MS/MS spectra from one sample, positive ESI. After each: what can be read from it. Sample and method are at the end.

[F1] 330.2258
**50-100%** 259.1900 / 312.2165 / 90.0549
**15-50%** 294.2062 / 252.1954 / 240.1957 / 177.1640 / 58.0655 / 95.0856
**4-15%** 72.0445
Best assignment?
Likely formula C17H31NO5 ([M+H]+, ion C17H32NO5+). Class: Carboxylic acids and derivatives. Eluted at 309 s.
Chance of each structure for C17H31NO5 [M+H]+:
- O=C(O)CCCCCCCCCCCCC(=O)NCCC(=O)O (in silico): 21%
- none of these: 79%

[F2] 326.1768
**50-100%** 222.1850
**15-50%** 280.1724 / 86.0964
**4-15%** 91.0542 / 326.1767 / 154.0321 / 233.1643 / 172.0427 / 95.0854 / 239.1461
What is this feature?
Composition C17H28NO3S+; not identified further. Eluted at 310 s.

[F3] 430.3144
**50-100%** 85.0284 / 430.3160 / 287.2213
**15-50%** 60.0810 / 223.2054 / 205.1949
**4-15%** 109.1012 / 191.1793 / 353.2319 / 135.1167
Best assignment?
Lipid: CAR 16:1;O2 (C23H43NO6, [M+H]+). The places of the oxygens and of any double bond are not determined. Eluted at 310 s.

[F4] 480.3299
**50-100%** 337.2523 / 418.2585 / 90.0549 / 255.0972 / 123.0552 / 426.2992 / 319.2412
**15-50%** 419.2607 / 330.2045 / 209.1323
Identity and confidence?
Formula C27H45NO6, ion [M+H]+. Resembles Ala-CA (CC(NC(=O)CCC(C)C1CCC2C3C(O)CC4CC(O)CCC4(C)C3CC(O)C12C)C(=O)O) but not peak for peak; possibly an isomer. Eluted at 311 s.

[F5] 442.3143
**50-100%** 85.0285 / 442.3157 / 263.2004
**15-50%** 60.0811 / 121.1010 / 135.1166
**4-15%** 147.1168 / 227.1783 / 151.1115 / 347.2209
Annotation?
Level 3: CAR 17:2;O2 | C24H43NO6 | [M+H]+. The places of the oxygens and of any double bond are not determined. Eluted at 312 s.

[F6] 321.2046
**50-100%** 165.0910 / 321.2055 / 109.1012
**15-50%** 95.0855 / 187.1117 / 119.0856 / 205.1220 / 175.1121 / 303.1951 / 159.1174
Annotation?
Composition C19H29O4+; not identified further. Eluted at 313 s.

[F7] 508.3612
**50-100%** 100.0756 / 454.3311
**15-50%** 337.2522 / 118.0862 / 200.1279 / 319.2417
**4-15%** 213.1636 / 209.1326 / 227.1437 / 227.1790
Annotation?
Likely formula C29H49NO6 ([M+H]+, ion C29H50NO6+). Class: Steroids and steroid derivatives. Eluted at 313 s.

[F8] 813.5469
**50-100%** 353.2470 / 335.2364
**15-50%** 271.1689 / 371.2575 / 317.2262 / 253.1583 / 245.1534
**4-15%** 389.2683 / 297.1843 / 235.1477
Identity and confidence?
Composition C48H77O10+; not identified further. Class: Steroids and steroid derivatives. Eluted at 314 s.
Chance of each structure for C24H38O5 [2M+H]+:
- 3-alpha-7-beta-12-keto, CC(CCC(=O)O)C1CCC2C3C(O)CC4CC(O)CCC4(C)C3CC(=O)C12C: 30%
- none of these: 70%

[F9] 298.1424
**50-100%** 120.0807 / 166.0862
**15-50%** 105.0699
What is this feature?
Peaks explained: 166.0862 C9H12NO2+, 120.0807 C8H10N+, 105.0699 C8H9+. Likely formula C18H19NO3 ([M+H]+, ion C18H20NO3+). Class: Carboxylic acids and derivatives. Eluted at 316 s.

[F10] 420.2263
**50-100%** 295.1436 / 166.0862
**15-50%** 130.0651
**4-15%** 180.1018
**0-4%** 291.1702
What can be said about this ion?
Fragment formulas: 295.1436 C18H19N2O2+, 180.1018 C10H14NO2+, 166.0862 C9H12NO2+, 130.0651 C9H8N+. Ion formula probably C25H30N3O3+. Eluted at 317 s.

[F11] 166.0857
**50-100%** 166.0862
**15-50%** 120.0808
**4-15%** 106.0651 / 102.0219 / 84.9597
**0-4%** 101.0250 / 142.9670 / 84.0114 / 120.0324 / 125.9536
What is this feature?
Likely formula C9H11NO2 ([M+H]+, ion C9H12NO2+). Eluted at 318 s.

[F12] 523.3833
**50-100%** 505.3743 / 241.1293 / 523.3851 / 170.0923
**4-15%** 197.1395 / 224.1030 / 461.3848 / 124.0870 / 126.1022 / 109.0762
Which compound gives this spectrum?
Peaks explained: 505.3743 C28H49N4O4+, 241.1293 C10H17N4O3+, 170.0923 C7H12N3O2+. Likely formula C28H50N4O5 ([M+H]+, ion C28H51N4O5+). Eluted at 318 s.
Chance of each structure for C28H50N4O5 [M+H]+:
- CCCCCCC(O)CCCCCCCCCCC(=O)NCCC(=O)NC(Cc1cncn1C)C(=O)O (in silico): 22%
- none of these: 78%

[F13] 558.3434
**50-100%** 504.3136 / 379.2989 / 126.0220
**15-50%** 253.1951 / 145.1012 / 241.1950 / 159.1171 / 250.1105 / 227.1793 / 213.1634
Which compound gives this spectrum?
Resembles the [M+H]+ spectrum of Taurocholic acid (CC(CCC(=O)NCCS(=O)(=O)O)C1CCC2C3C(O)CC4CC(O)CCC4(C)C3CC(O)C12C, m/z 516.2990); the precursor differs by +C3H6. Ion C29H52NO7S+, neutral C29H51NO7S. The formula is firmer than the structure. Eluted at 320 s.

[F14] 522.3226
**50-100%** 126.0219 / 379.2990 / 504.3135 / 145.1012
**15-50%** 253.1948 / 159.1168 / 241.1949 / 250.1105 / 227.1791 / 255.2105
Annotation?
Assigned ions: 504.3135 C29H46NO4S+, 379.2990 C27H39O+, 145.1012 C11H13+, 126.0219 C2H8NO3S+. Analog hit: Taurocholic acid | CC(CCC(=O)NCCS(=O)(=O)O)C1CCC2C3C(O)CC4CC(O)CCC4(C)C3CC(O)C12C | [M+H-2H2O]+ | delta +42.0470 | +C3H6. Ion formula C29H48NO5S+. Treat the relationship as a lead only. Eluted at 320 s.

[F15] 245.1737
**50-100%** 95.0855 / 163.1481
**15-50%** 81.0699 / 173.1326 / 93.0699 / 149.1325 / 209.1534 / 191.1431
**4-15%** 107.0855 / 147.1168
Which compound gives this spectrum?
Peaks explained: 173.1326 C13H17+, 163.1481 C12H19+, 149.1325 C11H17+, 95.0855 C7H11+, 93.0699 C7H9+, 81.0699 C6H9+. Composition C13H25O4+; not identified further. Eluted at 321 s.

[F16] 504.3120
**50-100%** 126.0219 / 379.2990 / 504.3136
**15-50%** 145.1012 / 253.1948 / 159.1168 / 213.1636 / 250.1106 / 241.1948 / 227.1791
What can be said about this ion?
Ion formula probably C29H46NO4S+. Another ion of the same compound would help confirm this. Possibly an in-source product of F13. Eluted at 321 s.

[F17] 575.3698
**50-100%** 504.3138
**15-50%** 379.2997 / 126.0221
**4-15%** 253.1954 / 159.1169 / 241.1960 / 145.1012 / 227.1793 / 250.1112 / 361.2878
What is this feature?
Likely formula C29H51NO7S ([M+NH4]+, ion C29H55N2O7S+). Class: Steroids and steroid derivatives. Eluted at 321 s.
Chance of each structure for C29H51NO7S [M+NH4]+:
- CC(CCCC(C)C1CCC2C3C(O)CC4CC(O)CCC4(C)C3CC(O)C12C)C(=O)NCCS(=O)(=O)O: 48%
- CC(CCCC(C)C1CCC2C3C(O)CC4CC(O)CC(O)C4(C)C3CCC12C)C(=O)NCCS(=O)(=O)O: 4%
- none of these: 48%

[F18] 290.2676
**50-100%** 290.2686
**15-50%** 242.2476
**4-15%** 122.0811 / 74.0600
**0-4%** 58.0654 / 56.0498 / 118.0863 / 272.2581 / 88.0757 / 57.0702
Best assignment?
Likely formula C16H35NO3 ([M+H]+, ion C16H36NO3+). Class: Organonitrogen compounds. Eluted at 321 s.
Chance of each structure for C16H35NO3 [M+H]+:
- N,N-bis(2-hydroxyethyl)dodecan-1-amine oxide, CCCCCCCCCCCC[N+]([O-])(CCO)CCO: 49%
- none of these: 51%

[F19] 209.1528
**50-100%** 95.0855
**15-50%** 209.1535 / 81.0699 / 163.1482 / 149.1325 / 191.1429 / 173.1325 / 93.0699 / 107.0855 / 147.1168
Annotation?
Main product ions: 163.1482 C12H19+, 95.0855 C7H11+, 81.0699 C6H9+. Composition C13H21O2+; not identified further. Possibly an in-source product of F15. Eluted at 321 s.

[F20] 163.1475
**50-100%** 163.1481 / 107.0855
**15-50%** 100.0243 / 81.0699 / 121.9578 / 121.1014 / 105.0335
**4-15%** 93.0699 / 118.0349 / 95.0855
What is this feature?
Assigned ions: 121.1014 C9H13+, 107.0855 C8H11+, 93.0699 C7H9+, 81.0699 C6H9+. Composition C12H19+; not identified further. May be an in-source fragment. Eluted at 322 s.

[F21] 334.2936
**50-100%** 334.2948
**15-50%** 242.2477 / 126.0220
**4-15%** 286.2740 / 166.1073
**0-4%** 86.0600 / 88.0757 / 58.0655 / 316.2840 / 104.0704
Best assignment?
Fragment formulas: 286.2740 C17H36NO2+, 242.2477 C15H32NO+. Likely formula C18H39NO4 ([M+H]+, ion C18H40NO4+). Class: Organonitrogen compounds. Eluted at 322 s.
Chance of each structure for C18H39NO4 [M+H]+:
- CCCCCCCCCCCC[N+]([O-])(CCO)CCOCCO (in silico): 12%
- 3-[2,3-dihydroxypropyl(dodecyl)amino]propane-1,2-diol, CCCCCCCCCCCCN(CC(O)CO)CC(O)CO: 11%
- none of these: 77%

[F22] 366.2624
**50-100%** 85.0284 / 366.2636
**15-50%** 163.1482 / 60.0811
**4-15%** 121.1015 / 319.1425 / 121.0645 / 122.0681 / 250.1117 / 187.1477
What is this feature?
Assigned ions: 163.1482 C12H19+, 121.1015 C9H13+, 85.0284 C4H5O2+, 60.0811 C3H10N+. acylcarnitine; CAR 14:3; C21H35NO4; [M+H]+. The chain is known only by its carbons and double bonds. Eluted at 324 s.

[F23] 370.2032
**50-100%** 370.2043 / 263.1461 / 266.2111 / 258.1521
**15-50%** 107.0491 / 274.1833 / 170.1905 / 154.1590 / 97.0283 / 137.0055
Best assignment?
Composition C19H32NO4S+; not identified further. Eluted at 324 s.

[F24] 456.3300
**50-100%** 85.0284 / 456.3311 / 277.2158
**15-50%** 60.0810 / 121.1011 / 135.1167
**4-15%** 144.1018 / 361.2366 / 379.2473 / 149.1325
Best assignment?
Fragment formulas: 277.2158 C18H29O2+, 85.0284 C4H5O2+. Fragments are those of a acylcarnitine. Mass fits CAR 18:2;O2, C25H45NO6, as [M+H]+. Eluted at 325 s.

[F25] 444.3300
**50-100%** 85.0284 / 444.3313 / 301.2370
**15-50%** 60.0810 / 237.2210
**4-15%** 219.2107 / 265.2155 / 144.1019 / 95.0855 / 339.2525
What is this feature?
Assigned ions: 301.2370 C17H33O4+, 85.0284 C4H5O2+, 60.0810 C3H10N+. acylcarnitine; CAR 17:1;O2; C24H45NO6; [M+H]+. Eluted at 326 s.

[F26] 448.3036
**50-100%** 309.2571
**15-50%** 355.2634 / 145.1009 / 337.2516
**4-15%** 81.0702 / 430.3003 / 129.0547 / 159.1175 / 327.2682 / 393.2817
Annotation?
Peaks explained: 355.2634 C24H35O2+, 309.2571 C23H33+, 145.1009 C11H13+. Composition C26H42NO5+; not identified further. Class: Steroids and steroid derivatives. Eluted at 326 s.

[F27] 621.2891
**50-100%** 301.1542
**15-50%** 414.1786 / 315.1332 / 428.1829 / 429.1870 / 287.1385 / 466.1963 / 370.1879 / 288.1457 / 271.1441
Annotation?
Likely formula C33H40N4O8 ([M+H]+, ion C33H41N4O8+). Eluted at 327 s.

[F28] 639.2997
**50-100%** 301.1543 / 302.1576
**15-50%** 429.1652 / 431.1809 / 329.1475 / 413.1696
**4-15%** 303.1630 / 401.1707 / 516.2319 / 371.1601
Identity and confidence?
Composition C33H43N4O9+; not identified further. Another ion of the same compound would help confirm this. Eluted at 329 s.

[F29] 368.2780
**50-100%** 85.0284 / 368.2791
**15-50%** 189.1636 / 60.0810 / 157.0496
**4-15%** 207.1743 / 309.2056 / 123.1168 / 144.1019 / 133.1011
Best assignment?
Lipid: CAR 14:2 (C21H37NO4, [M+H]+). Eluted at 330 s.

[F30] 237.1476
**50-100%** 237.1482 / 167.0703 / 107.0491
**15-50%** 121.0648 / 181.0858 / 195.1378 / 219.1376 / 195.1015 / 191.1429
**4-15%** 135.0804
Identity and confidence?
Assigned ions: 219.1376 C14H19O2+, 195.1378 C12H19O2+, 181.0858 C10H13O3+, 167.0703 C9H11O3+, 121.0648 C8H9O+, 107.0491 C7H7O+. Composition C14H21O3+; not identified further. Eluted at 331 s.

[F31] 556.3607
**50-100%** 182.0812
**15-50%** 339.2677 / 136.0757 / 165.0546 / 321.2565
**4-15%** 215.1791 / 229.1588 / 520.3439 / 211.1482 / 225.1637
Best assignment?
Tyr-DCA, CC(CCC(=O)NC(Cc1ccc(O)cc1)C(=O)O)C1CCC2C3CCC4CC(O)CCC4(C)C3CC(O)C12C or a close isomer (C33H49NO6, [M+H]+). Class: Steroids and steroid derivatives. Eluted at 332 s.
Chance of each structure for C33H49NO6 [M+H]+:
- Tyr-DCA, CC(CCC(=O)NC(Cc1ccc(O)cc1)C(=O)O)C1CCC2C3CCC4CC(O)CCC4(C)C3CC(O)C12C: 43%
- Tyr-CDCA, CC(CCC(=O)NC(Cc1ccc(O)cc1)C(=O)O)C1CCC2C3C(O)CC4CC(O)CCC4(C)C3CCC12C: 8%
- none of these: 49%

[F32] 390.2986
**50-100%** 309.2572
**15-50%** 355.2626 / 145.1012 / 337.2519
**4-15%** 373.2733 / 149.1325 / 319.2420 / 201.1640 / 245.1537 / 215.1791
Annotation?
Composition C24H40NO3+; not identified further. Eluted at 332 s.
Chance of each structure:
- CC(CCC(=O)O)C1CCC2C3=CCC4CCCCC4(C)C3CC(=O)C21C as [M+NH4]+ (in silico): 7%
- CC(CCC(=O)O)C1CCC2C3CCC4CC(N)CCC4(C)C3CC(=O)C12C as [M+H]+ (in silico): 3%
- none of these: 90%

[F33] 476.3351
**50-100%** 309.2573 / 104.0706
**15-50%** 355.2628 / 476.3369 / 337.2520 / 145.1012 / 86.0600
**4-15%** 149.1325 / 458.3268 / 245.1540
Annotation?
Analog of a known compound (CC(CCC(=O)OCC(C)(C)N)C1CCC2C3CCC4CC(O)CCC4(C)C3CC(=O)C12C); mass difference +13.9793, +O -H2. That gives C28H45NO5 ([M+H]+). Most simply CH2 oxidized to a carbonyl, position undetermined. The scaffold is a hypothesis. Eluted at 332 s.

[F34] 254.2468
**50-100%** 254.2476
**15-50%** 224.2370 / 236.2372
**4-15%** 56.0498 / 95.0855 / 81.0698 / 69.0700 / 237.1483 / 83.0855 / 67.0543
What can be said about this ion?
Assigned ions: 236.2372 C16H30N+, 224.2370 C15H30N+, 56.0498 C3H6N+. Composition C16H32NO+; not identified further. Eluted at 333 s.

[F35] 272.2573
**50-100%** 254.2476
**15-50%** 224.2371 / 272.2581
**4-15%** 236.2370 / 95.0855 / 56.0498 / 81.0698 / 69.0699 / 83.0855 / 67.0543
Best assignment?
Assigned ions: 254.2476 C16H32NO+, 236.2370 C16H30N+, 224.2371 C15H30N+, 95.0855 C7H11+. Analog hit: SPB 17:1;O2 | [M+H]+ | delta -14.0157 | -CH2. Likely C16H33NO2, observed as [M+H]+. Probably one CH2 fewer (demethylated form or lower homolog); the site is not known. The scaffold is a hypothesis. Eluted at 333 s.

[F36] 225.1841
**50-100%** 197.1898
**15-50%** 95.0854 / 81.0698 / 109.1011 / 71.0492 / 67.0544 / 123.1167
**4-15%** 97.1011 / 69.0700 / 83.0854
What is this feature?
Peaks explained: 197.1898 C13H25O+, 95.0854 C7H11+. Composition C14H25O2+; not identified further. Class: Fatty Acyls. Eluted at 333 s.

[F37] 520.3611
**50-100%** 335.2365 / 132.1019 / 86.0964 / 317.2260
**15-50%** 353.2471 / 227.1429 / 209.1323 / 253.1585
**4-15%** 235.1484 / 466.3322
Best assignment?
Fragment formulas: 227.1429 C16H19O+, 132.1019 C6H14NO2+, 86.0964 C5H12N+. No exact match. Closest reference: Ile/Leu-gMCA, CCC(C)C(NC(=O)CCC(C)C1CCC2C3C(O)C(O)C4CC(O)CCC4(C)C3CCC12C)C(=O)O ([M+H]+ 522.3789), shifted by -2.0157 (-H2). That gives C30H49NO6 ([M+H]+). Treat the relationship as a lead only. Eluted at 333 s.

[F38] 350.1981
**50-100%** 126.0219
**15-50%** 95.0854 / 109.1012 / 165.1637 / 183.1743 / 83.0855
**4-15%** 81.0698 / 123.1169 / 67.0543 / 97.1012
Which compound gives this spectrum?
Likely formula C16H31NO5S ([M+H]+, ion C16H32NO5S+). Class: Fatty Acyls. Eluted at 334 s.

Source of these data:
Sample origin: Panthera tigris
Instrument: Q Exactive
Study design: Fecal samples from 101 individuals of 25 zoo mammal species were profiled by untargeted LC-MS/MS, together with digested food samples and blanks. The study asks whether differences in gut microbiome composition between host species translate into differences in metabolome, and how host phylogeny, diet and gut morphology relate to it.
Extract: 50% methanol
Material: feces
Method: LC-MS/MS, Q Exactive, DDA
Title: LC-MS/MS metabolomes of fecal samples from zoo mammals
